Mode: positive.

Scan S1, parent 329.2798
strong (>30%): 81.0705 [C6H9+] 126.0915 [C7H12NO+] 157.1336 [C8H17N2O+] 329.2798 [C18H37N2O3+ (precursor)]
medium (5-30%): 79.0549 [C6H7+] 95.0860 [C7H11+] 101.0601 [C5H9O2+] 109.0652 [C7H9O+] 137.1326 [C10H17+] 141.0911 [C8H13O2+] 143.1180 [C7H15N2O+] 158.1176 [C8H16NO2+] 175.1442 [C8H19N2O2+]
weak (<5%): 82.0657 98.0604 [C5H8NO+] 99.0810 100.0761 125.1075 [C7H13N2+] 130.0864 144.1020 279.2430 311.2690
Best formula C18H36N2O3 as [M+H]+; not identified further. tR 3.5 min.

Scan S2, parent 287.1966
strong (>30%): 126.0916 [C7H12NO+] 287.1974 [C14H27N2O4+ (precursor)]
medium (5-30%): 81.0705 [C6H9+] 85.0654 [C5H9O+] 98.0606 [C5H8NO+] 109.0653 [C7H9O+] 127.0756 [C7H11O2+] 143.1181 [C7H15N2O+] 144.1021 [C7H14NO2+] 161.1287 [C7H17N2O2+] 270.1699 [C14H24NO4+]
weak (<5%): 79.0549 83.0496 87.0447 95.0497 107.0859 130.0866 163.0757 177.0909 205.0868 223.0959 251.0918
Composition C14H27N2O4+; not identified further. tR 2.6 min.

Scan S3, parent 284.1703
strong (>30%): 117.0550 [C5H9O3+]
medium (5-30%): 87.0447 [C4H7O2+] 89.0604 [C4H9O2+] 93.0703 [C7H9+] 99.0445 [C5H7O2+] 101.0602 [C5H9O2+] 119.0859 [C9H11+] 133.0860 [C6H13O3+] 161.0812 206.0805 220.0956 224.0897 238.1079 248.0940 248.1621 249.1116 266.1034 266.1460 266.1767 267.1459
weak (<5%): 131.0699 [C6H11O3+] 248.1306
Ion C11H26NO7+, likely [M+NH4]+ of C11H22O7; structure open. Class: Carboxylic acids and derivatives. tR 3.4 min.

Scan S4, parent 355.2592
strong (>30%): 126.0916 [C7H12NO+] 126.1280 [C8H16N+] 355.2593 [C19H35N2O4+ (precursor)]
medium (5-30%): 81.0705 [C6H9+] 85.0654 [C5H9O+] 98.0605 [C5H8NO+] 109.0652 [C7H9O+] 127.0756 [C7H11O2+] 143.1180 [C7H15N2O+] 144.1020 [C7H14NO2+] 211.1805 [C12H23N2O+] 270.1700 [C14H24NO4+] 287.1965 [C14H27N2O4+]
weak (<5%): 116.0711 130.0865 161.1286 229.1911 291.0884 319.1239 337.1003 337.1385 338.1260
Composition C19H35N2O4+; not identified further. tR 2.6 min.

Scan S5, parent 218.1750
strong (>30%): 140.1434 [C9H18N+] 168.0656 200.1645 [C11H22NO2+] 218.1754 [C11H24NO3+ (precursor)]
medium (5-30%): 84.0450 [C4H6NO+] 90.0555 [C3H8NO2+] 100.0761 [C5H10NO+] 102.0553 [C4H8NO2+] 137.0598 140.0706 158.1540 [C9H20NO+]
weak (<5%): 109.1014 [C8H13+] 111.1174 [C8H15+] 112.0761 [C6H10NO+] 126.0558 127.1118 [C8H15O+] 138.0552 144.0655 155.0702 158.0811 183.1012 200.0914
Ion C11H24NO3+, likely [M+H]+ of C11H23NO3; structure open. Class: Carboxylic acids and derivatives. tR 2.5 min.

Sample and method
Source given for the study: environmental samples
Mass spectrometer: Q Exactive
Preparation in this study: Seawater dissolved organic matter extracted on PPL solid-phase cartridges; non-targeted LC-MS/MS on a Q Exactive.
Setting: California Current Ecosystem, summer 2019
Extract: PPL solid-phase extraction
Material: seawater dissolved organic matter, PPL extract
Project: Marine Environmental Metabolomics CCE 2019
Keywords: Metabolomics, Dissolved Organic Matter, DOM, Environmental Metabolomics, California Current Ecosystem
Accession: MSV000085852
